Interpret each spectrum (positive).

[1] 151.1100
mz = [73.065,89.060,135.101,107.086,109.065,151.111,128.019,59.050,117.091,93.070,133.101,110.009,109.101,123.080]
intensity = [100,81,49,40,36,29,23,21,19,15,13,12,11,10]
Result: Ion formula C10H15O+; adduct and structure open. Eluted at 1.0 min.
Fragment ions: 151.111 C10H15O+ precursor; 133.101 C10H13+ (loss of H2O); 123.080 C8H11O+ (loss of C2H4); 109.101 C8H13+ (loss of C2H2O); 109.065 C7H9O+ (loss of C3H6); 107.086 C8H11+ (loss of C2H4O); 93.070 C7H9+ (loss of C3H6O); 73.065 C4H9O+ (loss of C6H6); 59.050 C3H7O+ (loss of C7H8)

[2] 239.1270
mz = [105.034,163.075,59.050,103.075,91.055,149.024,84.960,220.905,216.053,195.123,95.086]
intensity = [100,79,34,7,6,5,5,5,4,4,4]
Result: Likely formula C13H18O4 ([M+H]+, ion C13H19O4+). Eluted at 1.0 min.
Fragment ions: 163.075 C10H11O2+ (loss of C3H8O2); 105.034 C7H5O+; 103.075 C5H11O2+; 95.086 C7H11+; 91.055 C7H7+; 59.050 C3H7O+
Chance of each structure for C13H18O4 [M+H]+: 0.14 2-[2-(2-methoxyethoxy)ethoxy]-1-phenylethanone, COCCOCCOCC(=O)c1ccccc1; 0.09 1-(2-hydroxypropoxy)propan-2-yl benzoate, CC(O)COCC(C)OC(=O)c1ccccc1; 0.77 other

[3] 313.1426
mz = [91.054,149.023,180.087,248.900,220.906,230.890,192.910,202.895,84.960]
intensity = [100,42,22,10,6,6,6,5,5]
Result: Benzyl butyl phthalate, CCCCOC(=O)c1ccccc1C(=O)OCc1ccccc1 or a close isomer (C19H20O4, [M+H]+). Class: Benzene and substituted derivatives. Eluted at 1.3 min.
Fragment ions: 149.023 C8H5O3+; 91.054 C7H7+
Chance of each structure for C19H20O4 [M+H]+: 0.46 Benzyl butyl phthalate, CCCCOC(=O)c1ccccc1C(=O)OCc1ccccc1; 0.54 other

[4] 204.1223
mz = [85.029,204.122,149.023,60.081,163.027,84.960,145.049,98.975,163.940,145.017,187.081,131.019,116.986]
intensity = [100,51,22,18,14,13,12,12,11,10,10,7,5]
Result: Ion formula C9H18NO4+; adduct and structure open. Class: Fatty Acyls. Eluted at 1.3 min.
Fragment ions: 204.122 C9H18NO4+ precursor; 145.049 C6H9O4+ (loss of C3H9N); 85.029 C4H5O2+; 60.081 C3H10N+
Chance of each structure for C9H18NO4 [M+H]+: 0.30 Acetylcarnitine, CC(=O)OC(CC(=O)O)C[N+](C)(C)C; 0.70 other

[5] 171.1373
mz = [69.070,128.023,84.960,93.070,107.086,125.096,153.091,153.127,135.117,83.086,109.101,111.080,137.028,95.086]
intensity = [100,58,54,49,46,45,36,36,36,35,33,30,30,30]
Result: Likely formula C10H18O2 ([M+H]+, ion C10H19O2+). Eluted at 1.5 min.
Fragment ions: 153.127 C10H17O+ (loss of H2O); 135.117 C10H15+ (loss of 2 H2O); 125.096 C8H13O+ (loss of C2H6O); 111.080 C7H11O+ (loss of C3H8O); 109.101 C8H13+ (loss of C2H6O2); 107.086 C8H11+ (loss of C2H8O2); 95.086 C7H11+ (loss of C3H8O2); 93.070 C7H9+ (loss of C3H10O2); 83.086 C6H11+ (loss of C4H8O2); 69.070 C5H9+

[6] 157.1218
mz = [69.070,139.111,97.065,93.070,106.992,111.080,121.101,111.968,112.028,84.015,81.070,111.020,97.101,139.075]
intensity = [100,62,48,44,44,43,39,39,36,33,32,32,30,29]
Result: Likely formula C9H16O2 ([M+H]+, ion C9H17O2+). Eluted at 1.6 min.
Fragment ions: 139.111 C9H15O+ (loss of H2O); 121.101 C9H13+ (loss of 2 H2O); 111.080 C7H11O+ (loss of C2H6O); 97.101 C7H13+ (loss of C2H4O2); 97.065 C6H9O+ (loss of C3H8O); 93.070 C7H9+ (loss of C2H8O2); 81.070 C6H9+ (loss of C3H8O2); 69.070 C5H9+ (loss of C4H8O2)
Chance of each structure for C9H16O2 [M+H]+: 0.11 Delta-nonalactone, CCCCC1CCCC(=O)O1; 0.07 Hept-trans-2-en-1-yl acetate, CCCCC=CCOC(C)=O; 0.07 Allyl hexanoate, C=CCOC(=O)CCCCC; 0.04 hex-2-en-1-yl propanoate, CCCC=CCOC(=O)CC; 0.71 other

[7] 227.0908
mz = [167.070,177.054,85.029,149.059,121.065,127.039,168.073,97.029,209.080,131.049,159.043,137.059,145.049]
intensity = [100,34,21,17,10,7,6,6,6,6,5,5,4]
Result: Likely formula C11H14O5 ([M+H]+, ion C11H15O5+). Eluted at 1.6 min.
Fragment ions: 209.080 C11H13O4+ (loss of H2O); 177.054 C10H9O3+ (loss of CH6O2); 167.070 C9H11O3+ (loss of C2H4O2); 159.043 C10H7O2+ (loss of CH8O3); 149.059 C9H9O2+ (loss of C2H6O3); 145.049 C6H9O4+ (loss of C5H6O); 137.059 C8H9O2+ (loss of C3H6O3); 131.049 C9H7O+ (loss of C2H8O4); 127.039 C6H7O3+; 121.065 C8H9O+; 97.029 C5H5O2+; 85.029 C4H5O2+

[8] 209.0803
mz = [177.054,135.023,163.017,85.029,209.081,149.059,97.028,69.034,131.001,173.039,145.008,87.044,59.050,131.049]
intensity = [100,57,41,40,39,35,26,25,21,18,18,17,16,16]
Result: Ion formula C11H13O4+; adduct and structure open. Eluted at 1.7 min.
Fragment ions: 209.081 C11H13O4+ precursor; 177.054 C10H9O3+ (loss of CH4O); 149.059 C9H9O2+ (loss of C2H4O2); 131.049 C9H7O+ (loss of C2H6O3); 97.028 C5H5O2+; 87.044 C4H7O2+; 85.029 C4H5O2+; 69.034 C4H5O+; 59.050 C3H7O+

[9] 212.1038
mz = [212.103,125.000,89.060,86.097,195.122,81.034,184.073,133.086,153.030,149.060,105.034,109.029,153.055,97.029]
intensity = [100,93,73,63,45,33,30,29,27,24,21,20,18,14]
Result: Ion formula C7H19NO4P+; adduct and structure open. Eluted at 1.7 min.
Fragment ions: 212.103 C7H19NO4P+ precursor; 184.073 C5H15NO4P+ (loss of C2H4); 153.030 C4H10O4P+ (loss of C3H9N); 125.000 C2H6O4P+ (loss of C5H13N); 105.034 C7H5O+; 86.097 C5H12N+; 81.034 C5H5O+
Chance of each structure for C7H19NO4P [M]+: 0.32 2-[ethoxy(hydroxy)phosphoryl]oxyethyl-trimethylazanium, CCOP(=O)(O)OCC[N+](C)(C)C; 0.68 other

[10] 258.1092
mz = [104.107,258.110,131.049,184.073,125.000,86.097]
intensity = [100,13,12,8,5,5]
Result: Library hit: Glycero-3-phosphocholine; C8H20NO6P; [M+H]+; OC(CO)COP(=O)([O-])OCC[N+](C)(C)C. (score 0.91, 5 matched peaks). Eluted at 1.8 min.
Fragment ions: 258.110 C8H21NO6P+ precursor; 184.073 C5H15NO4P+ (loss of C3H6O2); 125.000 C2H6O4P+; 104.107 C5H14NO+; 86.097 C5H12N+

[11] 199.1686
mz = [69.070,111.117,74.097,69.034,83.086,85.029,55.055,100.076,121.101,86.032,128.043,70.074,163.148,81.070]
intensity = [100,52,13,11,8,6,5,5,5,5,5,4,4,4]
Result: Ion formula C12H23O2+; adduct and structure open. Eluted at 1.8 min.
Fragment ions: 163.148 C12H19+ (loss of 2 H2O); 121.101 C9H13+ (loss of C3H10O2); 111.117 C8H15+ (loss of C4H8O2); 85.029 C4H5O2+; 83.086 C6H11+; 81.070 C6H9+; 69.070 C5H9+; 69.034 C4H5O+; 55.055 C4H7+

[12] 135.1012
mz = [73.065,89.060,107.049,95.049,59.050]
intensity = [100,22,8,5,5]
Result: Ion formula C6H15O3+; adduct and structure open. Class: Organooxygen compounds. Eluted at 2.1 min.
Fragment ions: 89.060 C4H9O2+ (loss of C2H6O); 73.065 C4H9O+ (loss of C2H6O2); 59.050 C3H7O+ (loss of C3H8O2)

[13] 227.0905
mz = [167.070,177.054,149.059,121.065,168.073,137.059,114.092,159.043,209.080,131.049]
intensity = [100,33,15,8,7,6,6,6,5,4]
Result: Likely formula C11H14O5 ([M+H]+, ion C11H15O5+). Eluted at 2.2 min.
Fragment ions: 209.080 C11H13O4+ (loss of H2O); 177.054 C10H9O3+ (loss of CH6O2); 167.070 C9H11O3+ (loss of C2H4O2); 159.043 C10H7O2+ (loss of CH8O3); 149.059 C9H9O2+ (loss of C2H6O3); 137.059 C8H9O2+ (loss of C3H6O3); 131.049 C9H7O+ (loss of C2H8O4); 121.065 C8H9O+

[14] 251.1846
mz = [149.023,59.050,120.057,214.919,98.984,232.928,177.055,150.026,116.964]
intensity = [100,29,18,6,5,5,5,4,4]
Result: Unknown. Eluted at 2.2 min.

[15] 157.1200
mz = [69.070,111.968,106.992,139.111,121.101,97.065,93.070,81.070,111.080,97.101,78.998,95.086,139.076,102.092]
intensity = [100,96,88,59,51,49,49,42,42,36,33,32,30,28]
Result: Ion formula C9H17O2+; adduct and structure open. Eluted at 2.5 min.
Fragment ions: 139.111 C9H15O+ (loss of H2O); 121.101 C9H13+ (loss of 2 H2O); 111.080 C7H11O+ (loss of C2H6O); 97.101 C7H13+ (loss of C2H4O2); 97.065 C6H9O+ (loss of C3H8O); 95.086 C7H11+ (loss of C2H6O2); 93.070 C7H9+ (loss of C2H8O2); 81.070 C6H9+ (loss of C3H8O2); 69.070 C5H9+ (loss of C4H8O2)

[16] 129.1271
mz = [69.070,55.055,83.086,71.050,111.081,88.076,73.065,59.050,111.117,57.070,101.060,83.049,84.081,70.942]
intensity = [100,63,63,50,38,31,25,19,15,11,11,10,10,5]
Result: Likely formula C8H16O ([M+H]+, ion C8H17O+). Eluted at 3.0 min.
Fragment ions: 111.117 C8H15+ (loss of H2O); 83.086 C6H11+ (loss of C2H6O); 73.065 C4H9O+ (loss of C4H8); 71.050 C4H7O+ (loss of C4H10); 69.070 C5H9+ (loss of C3H8O); 59.050 C3H7O+ (loss of C5H10); 57.070 C4H9+ (loss of C4H8O); 55.055 C4H7+ (loss of C4H10O)
Chance of each structure for C8H16O [M+H]+: 0.10 1-Octen-3-ol, C=CC(O)CCCCC; 0.03 3,4-dimethylhexanal, CCC(C)C(C)CC=O; 0.87 other

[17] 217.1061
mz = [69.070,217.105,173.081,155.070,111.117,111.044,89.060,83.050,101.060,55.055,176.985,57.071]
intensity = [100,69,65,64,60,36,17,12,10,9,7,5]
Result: Likely formula C10H16O5 ([M+H]+, ion C10H17O5+). Eluted at 3.1 min.
Fragment ions: 217.105 C10H17O5+ precursor; 173.081 C8H13O4+ (loss of C2H4O); 155.070 C8H11O3+ (loss of C2H6O2); 111.117 C8H15+; 111.044 C6H7O2+; 101.060 C5H9O2+; 89.060 C4H9O2+; 83.050 C5H7O+; 69.070 C5H9+; 57.071 C4H9+; 55.055 C4H7+
Chance of each structure: 0.30 Lactone G (AA-DEG), O=C1CCCCC(=O)OCCOCCO1 as [M+H]+; 0.10 bis(2-hydroxyethyl) hexanedioate, O=C(CCCCC(=O)OCCO)OCCO as [M+H-H2O]+; 0.03 6-[2-(2-hydroxyethoxy)ethoxy]-6-oxohexanoic acid, O=C(O)CCCCC(=O)OCCOCCO as [M+H-H2O]+; 0.57 other

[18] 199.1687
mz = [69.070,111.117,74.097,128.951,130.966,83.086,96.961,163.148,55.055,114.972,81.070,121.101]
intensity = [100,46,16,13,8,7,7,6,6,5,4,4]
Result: Ion formula C12H23O2+; adduct and structure open. Eluted at 3.2 min.
Fragment ions: 163.148 C12H19+ (loss of 2 H2O); 121.101 C9H13+ (loss of C3H10O2); 111.117 C8H15+ (loss of C4H8O2); 83.086 C6H11+; 81.070 C6H9+; 69.070 C5H9+; 55.055 C4H7+

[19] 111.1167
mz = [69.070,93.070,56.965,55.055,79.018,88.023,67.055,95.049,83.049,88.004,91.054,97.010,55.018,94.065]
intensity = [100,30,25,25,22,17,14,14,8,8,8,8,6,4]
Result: Ion formula C8H15+; adduct and structure open. Eluted at 3.4 min.
Fragment ions: 69.070 C5H9+ (loss of C3H6); 67.055 C5H7+ (loss of C3H8); 55.055 C4H7+ (loss of C4H8)

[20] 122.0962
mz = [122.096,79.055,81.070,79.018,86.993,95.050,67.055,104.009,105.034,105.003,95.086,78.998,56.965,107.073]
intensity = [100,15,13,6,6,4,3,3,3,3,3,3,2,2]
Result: Ion formula C8H12N+; adduct and structure open. Eluted at 3.6 min.
Fragment ions: 122.096 C8H12N+ precursor; 107.073 C7H9N+•; 95.086 C7H11+ (loss of HCN); 81.070 C6H9+ (loss of C2H3N); 79.055 C6H7+ (loss of C2H5N); 67.055 C5H7+ (loss of C3H5N)

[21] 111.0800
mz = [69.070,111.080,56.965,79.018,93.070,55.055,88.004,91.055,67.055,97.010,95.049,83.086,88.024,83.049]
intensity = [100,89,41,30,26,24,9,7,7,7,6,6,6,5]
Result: Ion formula C7H11O+; adduct and structure open. Eluted at 3.9 min.
Fragment ions: 111.080 C7H11O+ precursor; 95.049 C6H7O+ (loss of CH4); 93.070 C7H9+ (loss of H2O); 83.086 C6H11+ (loss of CO); 83.049 C5H7O+ (loss of C2H4); 69.070 C5H9+ (loss of C2H2O); 67.055 C5H7+ (loss of C2H4O); 55.055 C4H7+ (loss of C3H4O)

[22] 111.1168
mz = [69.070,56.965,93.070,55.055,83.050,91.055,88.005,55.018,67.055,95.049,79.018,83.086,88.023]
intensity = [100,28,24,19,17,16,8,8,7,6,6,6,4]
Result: Ion formula C8H15+; adduct and structure open. Eluted at 4.0 min.
Fragment ions: 83.086 C6H11+ (loss of C2H4); 69.070 C5H9+ (loss of C3H6); 67.055 C5H7+ (loss of C3H8); 55.055 C4H7+ (loss of C4H8)

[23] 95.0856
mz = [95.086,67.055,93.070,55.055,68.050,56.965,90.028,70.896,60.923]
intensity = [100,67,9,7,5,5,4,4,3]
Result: Ion formula C7H11+; adduct and structure open. Eluted at 4.0 min.
Fragment ions: 95.086 C7H11+ precursor; 67.055 C5H7+ (loss of C2H4); 55.055 C4H7+ (loss of C3H4)

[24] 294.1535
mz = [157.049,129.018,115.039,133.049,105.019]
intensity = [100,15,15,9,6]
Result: Putatively Triethyl citrate (C12H20O7, [M+NH4]+): CCOC(=O)CC(O)(CC(=O)OCC)C(=O)OCC. Belongs to Organic acids and derivatives > Carboxylic acids and derivatives. Eluted at 4.0 min.
Fragment ions: 157.049 C7H9O4+; 133.049 C5H9O4+; 129.018 C5H5O4+; 115.039 C5H7O3+; 105.019 C3H5O4+

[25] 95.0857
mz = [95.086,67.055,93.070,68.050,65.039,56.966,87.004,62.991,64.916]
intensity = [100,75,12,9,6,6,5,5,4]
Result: Ion formula C7H11+; adduct and structure open. Eluted at 4.4 min.
Fragment ions: 95.086 C7H11+ precursor; 67.055 C5H7+ (loss of C2H4); 65.039 C5H5+ (loss of C2H6)

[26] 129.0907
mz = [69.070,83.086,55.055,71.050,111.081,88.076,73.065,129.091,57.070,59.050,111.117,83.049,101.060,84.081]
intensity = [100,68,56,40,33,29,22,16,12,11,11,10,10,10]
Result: Likely formula C7H12O2 ([M+H]+, ion C7H13O2+). Eluted at 4.5 min.
Fragment ions: 129.091 C7H13O2+ precursor; 111.081 C7H11O+ (loss of H2O); 101.060 C5H9O2+ (loss of C2H4); 83.086 C6H11+ (loss of CH2O2); 83.049 C5H7O+ (loss of C2H6O); 73.065 C4H9O+ (loss of C3H4O); 71.050 C4H7O+ (loss of C3H6O); 69.070 C5H9+ (loss of C2H4O2); 59.050 C3H7O+ (loss of C4H6O); 57.070 C4H9+ (loss of C3H4O2); 55.055 C4H7+ (loss of C3H6O2)

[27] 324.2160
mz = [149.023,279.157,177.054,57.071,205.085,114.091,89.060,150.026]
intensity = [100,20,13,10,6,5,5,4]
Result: Likely formula C18H26O4 ([M+NH4]+, ion C18H30NO4+). Class: Benzene and substituted derivatives. Eluted at 4.5 min.
Fragment ions: 177.054 C10H9O3+; 149.023 C8H5O3+; 57.071 C4H9+

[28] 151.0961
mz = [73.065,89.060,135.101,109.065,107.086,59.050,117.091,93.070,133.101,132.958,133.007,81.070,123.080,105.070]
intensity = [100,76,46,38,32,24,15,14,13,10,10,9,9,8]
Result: Likely formula C6H14O4 ([M+H]+, ion C6H15O4+). Class: Organooxygen compounds. Eluted at 5.5 min.
Fragment ions: 89.060 C4H9O2+ (loss of C2H6O2); 73.065 C4H9O+ (loss of C2H6O3); 59.050 C3H7O+ (loss of C3H8O3)
Chance of each structure for C6H14O4 [M+H]+: 0.26 Triethylene glycol, OCCOCCOCCO; 0.13 1-ethoxy-2-(2-hydroperoxyethoxy)ethane, CCOCCOCCOO; 0.61 other

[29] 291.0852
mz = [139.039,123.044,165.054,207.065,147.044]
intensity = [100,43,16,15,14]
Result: epicatechin, C15H14O6, [M+H]+, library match (level 2). SMILES Oc1cc(O)c2c(c1)OC(c1ccc(O)c(O)c1)C(O)C2 Alternative with the same formula: 3`,4,4`,5,7-Pentahydroxyflavan (Oc1cc(O)c2c(c1)OC(c1ccc(O)c(O)c1)CC2O). Belongs to Flavonoids. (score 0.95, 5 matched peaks). Eluted at 6.3 min.
Fragment ions: 207.065 C11H11O4+ (loss of C4H4O2); 165.054 C9H9O3+; 147.044 C9H7O2+; 139.039 C7H7O3+; 123.044 C7H7O2+

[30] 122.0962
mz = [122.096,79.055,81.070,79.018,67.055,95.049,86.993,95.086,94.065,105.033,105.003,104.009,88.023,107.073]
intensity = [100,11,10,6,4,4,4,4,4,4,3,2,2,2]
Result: Ion formula C8H12N+; adduct and structure open. Eluted at 6.5 min.
Fragment ions: 122.096 C8H12N+ precursor; 107.073 C7H9N+•; 95.086 C7H11+ (loss of HCN); 94.065 C6H8N+ (loss of C2H4); 81.070 C6H9+ (loss of C2H3N); 79.055 C6H7+ (loss of C2H5N); 67.055 C5H7+ (loss of C3H5N)

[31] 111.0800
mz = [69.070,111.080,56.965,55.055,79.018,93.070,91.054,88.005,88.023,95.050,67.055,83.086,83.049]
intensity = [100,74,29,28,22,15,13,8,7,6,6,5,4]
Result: Ion formula C7H11O+; adduct and structure open. Eluted at 6.6 min.
Fragment ions: 111.080 C7H11O+ precursor; 95.050 C6H7O+ (loss of CH4); 93.070 C7H9+ (loss of H2O); 83.086 C6H11+ (loss of CO); 83.049 C5H7O+ (loss of C2H4); 69.070 C5H9+ (loss of C2H2O); 67.055 C5H7+ (loss of C2H4O); 55.055 C4H7+ (loss of C3H4O)

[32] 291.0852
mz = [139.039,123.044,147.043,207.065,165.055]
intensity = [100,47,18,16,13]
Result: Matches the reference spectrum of epicatechin. Formula C15H14O6, ion [M+H]+, structure Oc1cc(O)c2c(c1)OC(c1ccc(O)c(O)c1)C(O)C2. The spectrum does not separate it from 3`,4,4`,5,7-Pentahydroxyflavan (Oc1cc(O)c2c(c1)OC(c1ccc(O)c(O)c1)CC2O). Eluted at 6.6 min.
Fragment ions: 207.065 C11H11O4+ (loss of C4H4O2); 165.055 C9H9O3+; 147.043 C9H7O2+; 139.039 C7H7O3+; 123.044 C7H7O2+

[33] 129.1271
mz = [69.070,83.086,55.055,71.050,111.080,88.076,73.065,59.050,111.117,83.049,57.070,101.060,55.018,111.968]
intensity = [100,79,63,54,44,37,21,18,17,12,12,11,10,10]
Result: Likely formula C8H16O ([M+H]+, ion C8H17O+). Eluted at 6.8 min.
Fragment ions: 111.117 C8H15+ (loss of H2O); 83.086 C6H11+ (loss of C2H6O); 73.065 C4H9O+ (loss of C4H8); 71.050 C4H7O+ (loss of C4H10); 69.070 C5H9+ (loss of C3H8O); 59.050 C3H7O+ (loss of C5H10); 57.070 C4H9+ (loss of C4H8O); 55.055 C4H7+ (loss of C4H10O)
Chance of each structure for C8H16O [M+H]+: 0.10 1-Octen-3-ol, C=CC(O)CCCCC; 0.03 3,4-dimethylhexanal, CCC(C)C(C)CC=O; 0.87 other

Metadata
Listed for the study as a whole: Bacteria, Fungi
Acquired on: Q Exactive Plus
Material: building material coupon swab
Setting: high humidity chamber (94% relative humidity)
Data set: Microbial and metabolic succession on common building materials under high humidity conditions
Tags: metabolomics, built environment
Accession: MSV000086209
